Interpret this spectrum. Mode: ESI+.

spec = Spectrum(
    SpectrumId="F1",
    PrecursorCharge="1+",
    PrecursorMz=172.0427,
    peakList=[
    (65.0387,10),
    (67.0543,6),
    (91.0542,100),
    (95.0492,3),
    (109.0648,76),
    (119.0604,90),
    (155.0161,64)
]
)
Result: Composition C7H10NO2S+; not identified further. Likely class: Benzene and substituted derivatives. Estimated probability 1.00.
